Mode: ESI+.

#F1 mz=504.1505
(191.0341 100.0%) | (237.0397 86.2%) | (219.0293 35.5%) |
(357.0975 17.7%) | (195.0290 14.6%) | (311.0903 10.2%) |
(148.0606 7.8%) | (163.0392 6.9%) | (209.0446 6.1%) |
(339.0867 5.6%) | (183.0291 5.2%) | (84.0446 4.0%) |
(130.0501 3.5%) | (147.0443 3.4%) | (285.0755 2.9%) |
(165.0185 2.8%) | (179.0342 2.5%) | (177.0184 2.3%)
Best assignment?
Ion formula C24H26NO11+; adduct and structure open. Estimated probability 0.98. RT 565 s.
Peaks:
  148.0606 C5H10NO4+
  163.0392 C9H7O3+
  183.0291 C8H7O5+
  191.0341 C10H7O4+
  195.0290 C9H7O5+
  209.0446 C10H9O5+
  219.0293 C11H7O5+
  237.0397 C11H9O6+
  339.0867 C19H15O6+ loss of C5H11NO5
  357.0975 C19H17O7+ loss of C5H9NO4

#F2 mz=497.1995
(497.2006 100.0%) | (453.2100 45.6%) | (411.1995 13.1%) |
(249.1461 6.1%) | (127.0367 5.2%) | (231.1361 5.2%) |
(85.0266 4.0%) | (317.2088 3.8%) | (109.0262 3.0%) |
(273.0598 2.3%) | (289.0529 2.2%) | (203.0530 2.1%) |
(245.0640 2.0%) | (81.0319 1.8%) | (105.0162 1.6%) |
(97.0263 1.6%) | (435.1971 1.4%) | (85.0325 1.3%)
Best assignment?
C22H34NaO11+; most likely C22H34O11 as [M+Na]+. No structure assigned. Estimated probability 0.97. RT 562 s.
Peaks:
  85.0266 C2H6NaO2+
  109.0262 C4H6NaO2+
  127.0367 C4H8NaO3+
  203.0530 C6H12NaO6+
  231.1361 C13H20NaO2+
  245.0640 C8H14NaO7+
  249.1461 C13H22NaO3+
  289.0529 C9H14NaO9+
  317.2088 C18H30NaO3+ loss of C4H4O8
  411.1995 C19H32NaO8+ loss of C3H2O3
  453.2100 C21H34NaO9+ loss of CO2
  497.2006 C22H34NaO11+ precursor

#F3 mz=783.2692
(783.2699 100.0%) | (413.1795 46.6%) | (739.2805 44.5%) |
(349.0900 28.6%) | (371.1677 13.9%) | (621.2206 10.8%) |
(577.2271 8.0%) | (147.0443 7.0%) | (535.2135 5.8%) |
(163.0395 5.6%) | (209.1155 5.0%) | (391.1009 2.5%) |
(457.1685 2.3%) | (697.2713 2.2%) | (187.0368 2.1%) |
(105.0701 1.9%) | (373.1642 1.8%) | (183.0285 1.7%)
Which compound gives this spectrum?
C34H48NaO19+; most likely C34H48O19 as [M+Na]+. No structure assigned. Estimated probability 0.94. RT 559 s.
Peaks:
  105.0701 C8H9+
  147.0443 C9H7O2+
  163.0395 C9H7O3+
  187.0368 C9H8NaO3+
  209.1155 C10H18NaO3+
  349.0900 C15H18NaO8+
  371.1677 C16H28NaO8+
  391.1009 C17H20NaO9+
  457.1685 C19H30NaO11+
  535.2135 C25H36NaO11+
  739.2805 C33H48NaO17+ loss of CO2
  783.2699 C34H48NaO19+ precursor

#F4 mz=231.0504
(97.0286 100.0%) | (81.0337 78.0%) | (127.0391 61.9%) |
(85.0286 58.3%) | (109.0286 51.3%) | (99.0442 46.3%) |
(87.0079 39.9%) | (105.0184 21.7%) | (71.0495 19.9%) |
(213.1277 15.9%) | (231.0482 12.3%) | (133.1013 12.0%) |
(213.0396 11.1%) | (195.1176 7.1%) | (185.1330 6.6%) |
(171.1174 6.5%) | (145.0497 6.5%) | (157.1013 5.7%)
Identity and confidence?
Ion formula C9H11O7+; adduct and structure open. Estimated probability 0.99. RT 558 s.
Peaks:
  71.0495 C4H7O+ loss of C5H4O6
  81.0337 C5H5O+ loss of C4H6O6
  85.0286 C4H5O2+ loss of C5H6O5
  87.0079 C3H3O3+ loss of C6H8O4
  97.0286 C5H5O2+ loss of C4H6O5
  99.0442 C5H7O2+ loss of C4H4O5
  105.0184 C3H5O4+ loss of C6H6O3
  109.0286 C6H5O2+ loss of C3H6O5
  127.0391 C6H7O3+ loss of C3H4O4
  145.0497 C6H9O4+ loss of C3H2O3
  213.0396 C9H9O6+ loss of H2O
  231.0482 C9H11O7+ precursor

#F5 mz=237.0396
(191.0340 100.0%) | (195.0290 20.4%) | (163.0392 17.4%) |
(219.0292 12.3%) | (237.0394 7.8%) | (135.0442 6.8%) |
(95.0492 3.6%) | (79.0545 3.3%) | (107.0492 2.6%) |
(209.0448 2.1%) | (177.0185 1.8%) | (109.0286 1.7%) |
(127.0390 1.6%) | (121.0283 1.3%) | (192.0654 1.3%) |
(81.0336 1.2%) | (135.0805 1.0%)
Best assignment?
Ion formula C11H9O6+; adduct and structure open. Estimated probability 1.00. Possibly an in-source product of F1. RT 568 s.
Peaks:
  135.0442 C8H7O2+ loss of C3H2O4
  163.0392 C9H7O3+ loss of C2H2O3
  191.0340 C10H7O4+ loss of CH2O2
  195.0290 C9H7O5+ loss of C2H2O
  219.0292 C11H7O5+ loss of H2O
  237.0394 C11H9O6+ precursor

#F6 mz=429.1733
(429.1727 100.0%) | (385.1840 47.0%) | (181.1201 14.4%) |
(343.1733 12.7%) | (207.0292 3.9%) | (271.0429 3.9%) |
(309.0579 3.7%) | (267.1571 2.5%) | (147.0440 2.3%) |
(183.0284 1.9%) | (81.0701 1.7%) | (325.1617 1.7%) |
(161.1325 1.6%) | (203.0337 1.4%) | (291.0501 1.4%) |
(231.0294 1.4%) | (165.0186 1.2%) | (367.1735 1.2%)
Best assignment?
C18H30NaO10+; most likely C18H30O10 as [M+Na]+. No structure assigned. Estimated probability 0.94. RT 563 s.
Peaks:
  147.0440 C9H7O2+
  181.1201 C9H18NaO2+
  207.0292 C10H7O5+
  267.1571 C13H24NaO4+ loss of C5H6O6
  271.0429 C9H12NaO8+ loss of C9H18O2
  343.1733 C15H28NaO7+ loss of C3H2O3
  385.1840 C17H30NaO8+ loss of CO2
  429.1727 C18H30NaO10+ precursor

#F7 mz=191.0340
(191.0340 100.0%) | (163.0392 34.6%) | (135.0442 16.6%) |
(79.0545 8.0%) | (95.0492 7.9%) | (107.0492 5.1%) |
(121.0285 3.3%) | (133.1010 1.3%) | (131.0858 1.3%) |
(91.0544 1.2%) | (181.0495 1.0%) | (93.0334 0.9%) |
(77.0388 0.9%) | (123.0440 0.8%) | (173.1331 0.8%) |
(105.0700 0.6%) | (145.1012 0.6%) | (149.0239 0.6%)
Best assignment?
Ion formula C10H7O4+; adduct and structure open. Estimated probability 0.99. Co-elutes with F1, which gives this ion as a fragment: possibly formed in the source. RT 568 s.
Peaks:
  107.0492 C7H7O+ loss of C3O3
  121.0285 C7H5O2+ loss of C3H2O2
  135.0442 C8H7O2+ loss of C2O2
  163.0392 C9H7O3+ loss of CO
  191.0340 C10H7O4+ precursor

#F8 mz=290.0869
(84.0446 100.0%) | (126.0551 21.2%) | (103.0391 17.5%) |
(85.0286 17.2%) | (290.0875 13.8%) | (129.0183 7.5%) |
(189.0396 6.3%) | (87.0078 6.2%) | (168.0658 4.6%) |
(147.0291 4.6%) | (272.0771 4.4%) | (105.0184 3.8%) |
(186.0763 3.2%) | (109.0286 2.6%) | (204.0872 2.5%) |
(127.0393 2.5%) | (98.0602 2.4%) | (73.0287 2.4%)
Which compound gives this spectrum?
Ion formula C11H16NO8+; adduct and structure open. Estimated probability 0.98. RT 557 s.
Peaks:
  84.0446 C4H6NO+
  85.0286 C4H5O2+
  87.0078 C3H3O3+
  103.0391 C4H7O3+ loss of C7H9NO5
  126.0551 C6H8NO2+ loss of C5H8O6
  129.0183 C5H5O4+ loss of C6H11NO4
  147.0291 C5H7O5+ loss of C6H9NO3
  168.0658 C8H10NO3+ loss of C3H6O5
  189.0396 C7H9O6+ loss of C4H7NO2
  272.0771 C11H14NO7+ loss of H2O
  290.0875 C11H16NO8+ precursor

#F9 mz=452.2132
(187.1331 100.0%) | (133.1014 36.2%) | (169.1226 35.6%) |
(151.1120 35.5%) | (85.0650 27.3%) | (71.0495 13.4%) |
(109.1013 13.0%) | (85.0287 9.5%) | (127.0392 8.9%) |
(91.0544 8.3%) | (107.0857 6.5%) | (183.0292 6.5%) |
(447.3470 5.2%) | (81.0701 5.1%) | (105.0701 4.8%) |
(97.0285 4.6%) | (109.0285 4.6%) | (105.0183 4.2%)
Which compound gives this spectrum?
C19H34NO11+; most likely C19H30O11 as [M+NH4]+. No structure assigned. Estimated probability 0.95. RT 558 s.
Peaks:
  71.0495 C4H7O+
  81.0701 C6H9+
  85.0287 C4H5O2+
  85.0650 C5H9O+
  91.0544 C7H7+
  97.0285 C5H5O2+
  105.0183 C3H5O4+
  105.0701 C8H9+
  107.0857 C8H11+
  109.0285 C6H5O2+
  109.1013 C8H13+
  127.0392 C6H7O3+
  133.1014 C10H13+
  151.1120 C10H15O+
  169.1226 C10H17O2+
  183.0292 C8H7O5+
  187.1331 C10H19O3+

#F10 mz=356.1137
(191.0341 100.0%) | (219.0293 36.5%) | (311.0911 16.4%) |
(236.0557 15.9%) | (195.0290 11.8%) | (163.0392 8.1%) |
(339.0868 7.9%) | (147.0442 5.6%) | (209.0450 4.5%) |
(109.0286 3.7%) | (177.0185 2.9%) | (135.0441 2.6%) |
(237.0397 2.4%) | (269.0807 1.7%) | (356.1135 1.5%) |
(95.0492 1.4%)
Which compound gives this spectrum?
Ion formula C19H18NO6+; adduct and structure open. Estimated probability 0.98. RT 556 s.
Peaks:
  147.0442 C9H7O2+
  163.0392 C9H7O3+ loss of C10H11NO3
  191.0341 C10H7O4+ loss of C9H11NO2
  195.0290 C9H7O5+ loss of C10H11NO
  209.0450 C10H9O5+ loss of C9H9NO
  219.0293 C11H7O5+ loss of C8H11NO
  236.0557 C11H10NO5+ loss of C8H8O
  311.0911 C18H15O5+ loss of CH3NO
  339.0868 C19H15O6+ loss of NH3
  356.1135 C19H18NO6+ precursor

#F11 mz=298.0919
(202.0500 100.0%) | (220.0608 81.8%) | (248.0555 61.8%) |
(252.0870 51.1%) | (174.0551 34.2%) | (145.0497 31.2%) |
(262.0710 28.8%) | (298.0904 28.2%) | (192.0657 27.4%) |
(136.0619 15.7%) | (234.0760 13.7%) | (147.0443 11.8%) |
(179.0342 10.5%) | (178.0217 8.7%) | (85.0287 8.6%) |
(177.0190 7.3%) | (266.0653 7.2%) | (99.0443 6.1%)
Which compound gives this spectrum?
C13H16NO7+; most likely C13H15NO7 as [M+H]+. No structure assigned. Likely class: Carboxylic acids and derivatives. Estimated probability 1.00. RT 551 s.
Peaks:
  85.0287 C4H5O2+
  99.0443 C5H7O2+ loss of C8H9NO5
  145.0497 C6H9O4+ loss of C7H7NO3
  147.0443 C9H7O2+ loss of C4H9NO5
  174.0551 C10H8NO2+ loss of C3H8O5
  177.0190 C9H5O4+ loss of C4H11NO3
  179.0342 C9H7O4+ loss of C4H9NO3
  192.0657 C10H10NO3+ loss of C3H6O4
  202.0500 C11H8NO3+ loss of C2H8O4
  220.0608 C11H10NO4+ loss of C2H6O3
  234.0760 C12H12NO4+ loss of CH2O2 + H2O
  248.0555 C12H10NO5+ loss of CH6O2
  252.0870 C12H14NO5+ loss of CH2O2
  262.0710 C13H12NO5+ loss of 2 H2O
  266.0653 C12H12NO6+ loss of CH4O
  298.0904 C13H16NO7+ precursor

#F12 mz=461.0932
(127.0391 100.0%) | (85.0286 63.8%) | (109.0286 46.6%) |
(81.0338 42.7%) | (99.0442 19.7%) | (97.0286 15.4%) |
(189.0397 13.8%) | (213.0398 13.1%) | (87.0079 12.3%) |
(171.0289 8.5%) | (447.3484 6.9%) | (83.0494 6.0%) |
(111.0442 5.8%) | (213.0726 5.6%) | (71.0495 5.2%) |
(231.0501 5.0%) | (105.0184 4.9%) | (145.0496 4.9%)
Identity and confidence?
Ion formula probably C18H21O14+. Estimated probability 0.75. RT 564 s.
Peaks:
  71.0495 C4H7O+
  81.0338 C5H5O+
  83.0494 C5H7O+
  85.0286 C4H5O2+
  87.0079 C3H3O3+
  97.0286 C5H5O2+
  99.0442 C5H7O2+
  105.0184 C3H5O4+
  109.0286 C6H5O2+
  111.0442 C6H7O2+
  127.0391 C6H7O3+
  145.0496 C6H9O4+
  171.0289 C7H7O5+
  189.0397 C7H9O6+
  213.0398 C9H9O6+
  231.0501 C9H11O7+

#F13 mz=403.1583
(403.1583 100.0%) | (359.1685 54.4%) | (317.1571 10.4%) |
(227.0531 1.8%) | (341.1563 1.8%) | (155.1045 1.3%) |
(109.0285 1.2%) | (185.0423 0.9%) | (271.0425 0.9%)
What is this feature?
C16H28NaO10+; most likely C16H28O10 as [M+Na]+. No structure assigned. Estimated probability 0.99. RT 554 s.
Peaks:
  317.1571 C13H26NaO7+ loss of C3H2O3
  359.1685 C15H28NaO8+ loss of CO2
  403.1583 C16H28NaO10+ precursor

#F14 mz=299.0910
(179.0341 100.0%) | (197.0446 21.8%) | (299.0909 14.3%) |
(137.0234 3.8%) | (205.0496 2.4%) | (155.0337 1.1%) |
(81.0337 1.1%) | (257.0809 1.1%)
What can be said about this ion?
Ion formula probably C17H15O5+. Estimated probability 0.51. RT 561 s.
Peaks:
  179.0341 C9H7O4+ loss of C8H8O
  197.0446 C9H9O5+ loss of C8H6
  299.0909 C17H15O5+ precursor

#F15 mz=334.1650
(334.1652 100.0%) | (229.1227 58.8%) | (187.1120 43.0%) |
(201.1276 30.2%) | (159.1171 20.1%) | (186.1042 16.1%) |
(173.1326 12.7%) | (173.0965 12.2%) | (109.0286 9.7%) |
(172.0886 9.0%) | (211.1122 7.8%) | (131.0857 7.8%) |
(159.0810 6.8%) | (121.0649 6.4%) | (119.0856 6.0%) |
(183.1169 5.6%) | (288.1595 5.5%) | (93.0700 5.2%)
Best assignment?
Ion formula C18H24NO5+; adduct and structure open. Estimated probability 1.00. RT 566 s.
Peaks:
  93.0700 C7H9+
  109.0286 C6H5O2+
  119.0856 C9H11+
  121.0649 C8H9O+
  131.0857 C10H11+
  159.0810 C11H11O+ loss of C7H13NO4
  159.1171 C12H15+ loss of C6H9NO5
  172.0886 C12H12O+•
  173.0965 C12H13O+ loss of C6H11NO4
  173.1326 C13H17+ loss of C5H7NO5
  183.1169 C14H15+ loss of C4H9NO5
  186.1042 C13H14O+•
  187.1120 C13H15O+ loss of C5H9NO4
  201.1276 C14H17O+ loss of C4H7NO4
  211.1122 C15H15O+ loss of C3H9NO4
  229.1227 C15H17O2+ loss of C3H7NO3
  288.1595 C17H22NO3+ loss of CH2O2
  334.1652 C18H24NO5+ precursor

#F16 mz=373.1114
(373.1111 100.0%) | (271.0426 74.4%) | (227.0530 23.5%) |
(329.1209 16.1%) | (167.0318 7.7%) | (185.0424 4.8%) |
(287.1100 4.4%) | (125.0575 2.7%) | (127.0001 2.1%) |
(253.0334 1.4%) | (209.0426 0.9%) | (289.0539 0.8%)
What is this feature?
C14H22NaO10+; most likely C14H22O10 as [M+Na]+. No structure assigned. Estimated probability 0.99. RT 555 s.
Peaks:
  167.0318 C6H8NaO4+
  185.0424 C6H10NaO5+ loss of C8H12O5
  227.0530 C8H12NaO6+ loss of C6H10O4
  271.0426 C9H12NaO8+ loss of C5H10O2
  287.1100 C11H20NaO7+ loss of C3H2O3
  329.1209 C13H22NaO8+ loss of CO2
  373.1111 C14H22NaO10+ precursor
Ranked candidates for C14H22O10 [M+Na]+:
  CC(C)CC(=O)OC1OC(COC(=O)CC(=O)O)C(O)C(O)C1O (in silico) (14%)
  CCC(C)C(=O)OC1OC(COC(=O)CC(=O)O)C(O)C(O)C1O (in silico) (3%)
  none of these (83%)

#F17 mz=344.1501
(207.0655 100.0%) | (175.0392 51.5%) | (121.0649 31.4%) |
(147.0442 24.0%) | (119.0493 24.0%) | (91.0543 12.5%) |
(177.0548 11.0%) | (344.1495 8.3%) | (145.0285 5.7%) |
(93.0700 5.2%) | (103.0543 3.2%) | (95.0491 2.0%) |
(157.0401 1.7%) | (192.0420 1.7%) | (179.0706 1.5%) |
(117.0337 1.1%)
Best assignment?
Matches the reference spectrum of N-trans-Sinapoyltyramine. Formula C19H21NO5, ion [M+H]+, structure COc1cc(C=CC(=O)NCCc2ccc(O)cc2)cc(OC)c1O. Stereochemistry is not determined. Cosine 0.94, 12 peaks. RT 559 s.
Peaks:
  91.0543 C7H7+ benzyl/tropylium
  93.0700 C7H9+
  95.0491 C6H7O+ (piece *c1ccc(O)cc1)
  103.0543 C8H7+
  119.0493 C8H7O+
  121.0649 C8H9O+ (piece *CCc1ccc(O)cc1)
  145.0285 C9H5O2+ loss of C10H17NO3
  147.0442 C9H7O2+ coumaroyl acylium
  175.0392 C10H7O3+ loss of C9H15NO2
  179.0706 C10H11O3+ (piece *C=Cc1cc(OC)c(O)c(OC)c1)
  207.0655 C11H11O4+ (piece *C(=O)C=Cc1cc(OC)c(O)c(OC)c1)
  344.1495 C19H22NO5+ precursor

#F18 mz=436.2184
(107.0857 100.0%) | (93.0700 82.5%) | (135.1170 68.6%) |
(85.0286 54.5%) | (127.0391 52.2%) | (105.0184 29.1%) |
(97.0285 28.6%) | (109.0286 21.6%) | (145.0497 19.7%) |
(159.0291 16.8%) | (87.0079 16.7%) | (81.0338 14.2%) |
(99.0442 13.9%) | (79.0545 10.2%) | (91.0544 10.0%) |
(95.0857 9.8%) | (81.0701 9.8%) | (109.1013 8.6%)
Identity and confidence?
C19H34NO10+; most likely C19H30O10 as [M+NH4]+. No structure assigned. Estimated probability 0.99. RT 559 s.
Peaks:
  79.0545 C6H7+
  81.0338 C5H5O+
  81.0701 C6H9+
  85.0286 C4H5O2+
  87.0079 C3H3O3+
  91.0544 C7H7+
  93.0700 C7H9+
  95.0857 C7H11+
  97.0285 C5H5O2+
  99.0442 C5H7O2+
  105.0184 C3H5O4+
  107.0857 C8H11+
  109.0286 C6H5O2+
  109.1013 C8H13+
  127.0391 C6H7O3+
  135.1170 C10H15+
  145.0497 C6H9O4+
  159.0291 C6H7O5+
Ranked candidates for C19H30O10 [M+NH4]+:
  CC(C)C1=CC(OC2OC(COC(=O)CC(=O)O)C(O)C(O)C2O)C(C)(O)CC1 (11%)
  CC(C)C1=C(OC2OC(COC(=O)CC(=O)O)C(O)C(O)C2O)CC(C)(O)CC1 (4%)
  none of these (85%)

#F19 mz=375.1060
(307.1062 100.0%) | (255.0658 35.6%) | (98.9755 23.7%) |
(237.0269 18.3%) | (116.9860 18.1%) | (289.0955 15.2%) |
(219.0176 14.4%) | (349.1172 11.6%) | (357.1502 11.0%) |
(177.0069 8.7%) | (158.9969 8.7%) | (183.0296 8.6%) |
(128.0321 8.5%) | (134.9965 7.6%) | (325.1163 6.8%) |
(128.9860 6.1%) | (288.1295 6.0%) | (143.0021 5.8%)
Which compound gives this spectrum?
No confident match or formula. RT 564 s.

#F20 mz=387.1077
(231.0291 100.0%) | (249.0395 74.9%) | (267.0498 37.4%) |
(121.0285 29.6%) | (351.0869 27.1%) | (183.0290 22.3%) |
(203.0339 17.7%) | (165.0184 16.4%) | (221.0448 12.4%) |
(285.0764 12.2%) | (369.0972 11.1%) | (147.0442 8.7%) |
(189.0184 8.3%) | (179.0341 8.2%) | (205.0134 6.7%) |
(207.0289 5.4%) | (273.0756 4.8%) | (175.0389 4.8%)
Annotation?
C20H19O8+; most likely C20H18O8 as [M+H]+. No structure assigned. Estimated probability 0.73. RT 563 s.
Peaks:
  121.0285 C7H5O2+
  147.0442 C9H7O2+
  165.0184 C8H5O4+
  175.0389 C10H7O3+
  179.0341 C9H7O4+
  183.0290 C8H7O5+
  203.0339 C11H7O4+ loss of C9H12O4
  207.0289 C10H7O5+ loss of C10H12O3
  221.0448 C11H9O5+ loss of C9H10O3
  231.0291 C12H7O5+ loss of C8H12O3
  249.0395 C12H9O6+ loss of C8H10O2
  267.0498 C12H11O7+ loss of C8H8O
  273.0756 C15H13O5+ loss of C5H6O3
  285.0764 C16H13O5+ loss of C4H6O3
  351.0869 C20H15O6+ loss of 2 H2O
  369.0972 C20H17O7+ loss of H2O

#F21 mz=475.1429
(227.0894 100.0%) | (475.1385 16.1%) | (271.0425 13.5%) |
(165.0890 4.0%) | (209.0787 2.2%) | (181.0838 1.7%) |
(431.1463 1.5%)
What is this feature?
C18H28NaO13+; most likely C18H28O13 as [M+Na]+. No structure assigned. Estimated probability 0.98. RT 552 s.
Peaks:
  165.0890 C8H14NaO2+
  227.0894 C9H16NaO5+
  271.0425 C9H12NaO8+
  475.1385 C18H28NaO13+ precursor

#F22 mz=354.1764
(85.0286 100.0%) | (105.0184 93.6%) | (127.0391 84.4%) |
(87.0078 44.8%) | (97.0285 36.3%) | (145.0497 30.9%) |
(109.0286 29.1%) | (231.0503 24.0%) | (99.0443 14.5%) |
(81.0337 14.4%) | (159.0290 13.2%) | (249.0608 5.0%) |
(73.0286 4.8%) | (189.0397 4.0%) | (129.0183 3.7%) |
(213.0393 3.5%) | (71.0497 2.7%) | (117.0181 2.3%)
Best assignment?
C14H28NO9+; most likely C14H24O9 as [M+NH4]+. No structure assigned. Estimated probability 1.00. RT 564 s.
Peaks:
  73.0286 C3H5O2+
  81.0337 C5H5O+
  85.0286 C4H5O2+
  87.0078 C3H3O3+
  97.0285 C5H5O2+
  99.0443 C5H7O2+
  105.0184 C3H5O4+
  109.0286 C6H5O2+
  127.0391 C6H7O3+
  145.0497 C6H9O4+
  159.0290 C6H7O5+ loss of C8H21NO4
Ranked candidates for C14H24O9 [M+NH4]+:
  CC(C)CCOC1OC(COC(=O)CC(=O)O)C(O)C(O)C1O (in silico) (7%)
  CCCCCOC1OC(COC(=O)CC(=O)O)C(O)C(O)C1O (in silico) (5%)
  none of these (88%)

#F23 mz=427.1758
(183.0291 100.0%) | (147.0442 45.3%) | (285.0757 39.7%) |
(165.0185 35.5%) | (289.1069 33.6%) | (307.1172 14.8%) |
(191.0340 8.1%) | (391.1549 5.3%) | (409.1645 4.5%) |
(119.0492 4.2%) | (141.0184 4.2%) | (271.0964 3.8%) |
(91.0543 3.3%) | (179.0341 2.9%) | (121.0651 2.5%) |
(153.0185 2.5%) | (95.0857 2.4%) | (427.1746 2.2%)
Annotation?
Ion formula C24H27O7+; adduct and structure open. Estimated probability 0.99. RT 555 s.
Peaks:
  119.0492 C8H7O+
  141.0184 C6H5O4+
  147.0442 C9H7O2+
  165.0185 C8H5O4+
  183.0291 C8H7O5+
  191.0340 C10H7O4+
  285.0757 C16H13O5+ loss of C8H14O2
  289.1069 C16H17O5+ loss of C8H10O2
  307.1172 C16H19O6+ loss of C8H8O
  391.1549 C24H23O5+ loss of 2 H2O
  409.1645 C24H25O6+ loss of H2O
  427.1746 C24H27O7+ precursor

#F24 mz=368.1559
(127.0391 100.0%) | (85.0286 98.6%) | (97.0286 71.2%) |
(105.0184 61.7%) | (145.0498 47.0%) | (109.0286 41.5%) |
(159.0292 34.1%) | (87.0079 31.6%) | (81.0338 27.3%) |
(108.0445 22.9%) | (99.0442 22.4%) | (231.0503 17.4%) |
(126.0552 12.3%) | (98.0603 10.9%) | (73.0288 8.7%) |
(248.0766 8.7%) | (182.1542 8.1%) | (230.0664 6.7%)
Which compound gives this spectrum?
Ion formula C14H26NO10+; adduct and structure open. Estimated probability 1.00. RT 556 s.
Peaks:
  73.0288 C3H5O2+
  81.0338 C5H5O+
  85.0286 C4H5O2+
  87.0079 C3H3O3+
  97.0286 C5H5O2+
  99.0442 C5H7O2+
  105.0184 C3H5O4+
  109.0286 C6H5O2+
  127.0391 C6H7O3+
  145.0498 C6H9O4+
  159.0292 C6H7O5+
  182.1542 C11H20NO+ loss of C3H6O9
  248.0766 C9H14NO7+ loss of C5H12O3

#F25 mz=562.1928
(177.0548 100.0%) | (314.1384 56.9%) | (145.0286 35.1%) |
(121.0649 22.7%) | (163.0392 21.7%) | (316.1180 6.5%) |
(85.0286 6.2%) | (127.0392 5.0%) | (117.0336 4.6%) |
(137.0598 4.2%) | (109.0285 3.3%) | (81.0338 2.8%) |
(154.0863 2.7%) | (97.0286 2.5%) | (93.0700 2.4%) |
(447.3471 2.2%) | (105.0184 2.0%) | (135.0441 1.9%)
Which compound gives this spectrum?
C27H32NO12+; most likely C27H31NO12 as [M+H]+. No structure assigned. Likely class: Organooxygen compounds. Estimated probability 0.97. RT 554 s.
Peaks:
  85.0286 C4H5O2+
  117.0336 C8H5O+
  121.0649 C8H9O+
  127.0392 C6H7O3+
  137.0598 C8H9O2+
  145.0286 C9H5O2+
  163.0392 C9H7O3+
  177.0548 C10H9O3+
  314.1384 C18H20NO4+
  316.1180 C17H18NO5+

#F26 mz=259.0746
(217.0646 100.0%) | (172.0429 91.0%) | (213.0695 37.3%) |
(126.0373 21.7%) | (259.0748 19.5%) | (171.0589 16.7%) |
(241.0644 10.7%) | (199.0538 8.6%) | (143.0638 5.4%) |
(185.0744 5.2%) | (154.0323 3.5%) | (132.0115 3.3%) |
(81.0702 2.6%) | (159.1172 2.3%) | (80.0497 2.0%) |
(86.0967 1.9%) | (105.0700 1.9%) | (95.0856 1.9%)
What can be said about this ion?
C10H15N2O4S+; most likely C10H14N2O4S as [M+H]+. No structure assigned. Estimated probability 0.96. RT 566 s.
Peaks:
  126.0373 C6H8NS+ loss of C4H7NO4
  143.0638 C6H11N2S+ loss of C4H4O4
  171.0589 C7H11N2OS+ loss of C3H4O3
  172.0429 C7H10NO2S+ loss of C3H5NO2
  185.0744 C8H13N2OS+ loss of C2H2O3
  199.0538 C8H11N2O2S+ loss of C2H4O2
  213.0695 C9H13N2O2S+ loss of CH2O2
  217.0646 C8H13N2O3S+ loss of C2H2O
  241.0644 C10H13N2O3S+ loss of H2O
  259.0748 C10H15N2O4S+ precursor
Ranked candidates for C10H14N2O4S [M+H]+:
  CC(=O)NC1CCC2SCC(C(=O)O)N2C1=O (in silico) (20%)
  none of these (80%)

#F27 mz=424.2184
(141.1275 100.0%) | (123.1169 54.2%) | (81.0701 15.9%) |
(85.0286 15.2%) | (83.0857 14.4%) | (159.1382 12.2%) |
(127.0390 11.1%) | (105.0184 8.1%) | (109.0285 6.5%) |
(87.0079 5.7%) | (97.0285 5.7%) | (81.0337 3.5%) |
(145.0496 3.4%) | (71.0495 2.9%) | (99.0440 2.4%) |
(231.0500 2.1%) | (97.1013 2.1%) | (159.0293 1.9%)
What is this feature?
C18H34NO10+; most likely C18H30O10 as [M+NH4]+. No structure assigned. Estimated probability 0.99. RT 561 s.
Peaks:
  81.0701 C6H9+
  83.0857 C6H11+
  85.0286 C4H5O2+
  87.0079 C3H3O3+
  97.0285 C5H5O2+
  105.0184 C3H5O4+
  109.0285 C6H5O2+
  123.1169 C9H15+
  127.0390 C6H7O3+
  141.1275 C9H17O+
  159.1382 C9H19O2+

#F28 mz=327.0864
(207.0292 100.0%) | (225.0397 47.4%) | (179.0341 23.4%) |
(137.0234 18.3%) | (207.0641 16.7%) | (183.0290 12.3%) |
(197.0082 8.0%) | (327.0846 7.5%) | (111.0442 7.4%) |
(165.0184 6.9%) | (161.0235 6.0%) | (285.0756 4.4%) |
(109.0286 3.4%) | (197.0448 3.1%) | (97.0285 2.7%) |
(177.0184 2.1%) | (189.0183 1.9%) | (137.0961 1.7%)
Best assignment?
Ion formula C18H15O6+; adduct and structure open. Estimated probability 0.99. RT 568 s.
Peaks:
  111.0442 C6H7O2+
  137.0234 C7H5O3+ loss of C11H10O3
  161.0235 C9H5O3+ loss of C9H10O3
  165.0184 C8H5O4+ loss of C10H10O2
  179.0341 C9H7O4+ loss of C9H8O2
  183.0290 C8H7O5+ loss of C10H8O
  197.0082 C8H5O6+ loss of C10H10
  207.0292 C10H7O5+ loss of C8H8O
  225.0397 C10H9O6+ loss of C8H6
  285.0756 C16H13O5+ loss of C2H2O
  327.0846 C18H15O6+ precursor

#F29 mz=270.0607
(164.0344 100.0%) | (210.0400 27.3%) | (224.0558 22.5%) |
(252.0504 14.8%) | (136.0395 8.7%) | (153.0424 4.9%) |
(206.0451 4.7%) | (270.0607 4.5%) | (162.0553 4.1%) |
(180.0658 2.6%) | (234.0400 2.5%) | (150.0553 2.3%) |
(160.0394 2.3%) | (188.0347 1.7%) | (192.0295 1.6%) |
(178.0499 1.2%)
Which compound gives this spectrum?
C11H12NO7+; most likely C11H11NO7 as [M+H]+. No structure assigned. Estimated probability 1.00. RT 569 s.
Peaks:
  136.0395 C7H6NO2+ loss of C4H6O5
  162.0553 C9H8NO2+ loss of C2H4O5
  164.0344 C8H6NO3+ loss of C3H6O4
  206.0451 C10H8NO4+ loss of CH2O2 + H2O
  210.0400 C9H8NO5+ loss of C2H4O2
  224.0558 C10H10NO5+ loss of CH2O2
  252.0504 C11H10NO6+ loss of H2O
  270.0607 C11H12NO7+ precursor
Ranked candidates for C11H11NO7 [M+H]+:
  O=C(O)CC(Nc1cc(C(=O)O)ccc1O)C(=O)O (49%)
  none of these (51%)

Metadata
Sample origin: Solanum lycopersicum
MS platform: Q Exactive
Extract: methanol-water (1:1)
Method: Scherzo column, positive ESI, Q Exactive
Material: Core
Project: Tomato Endophyte Positive Mode
Accession: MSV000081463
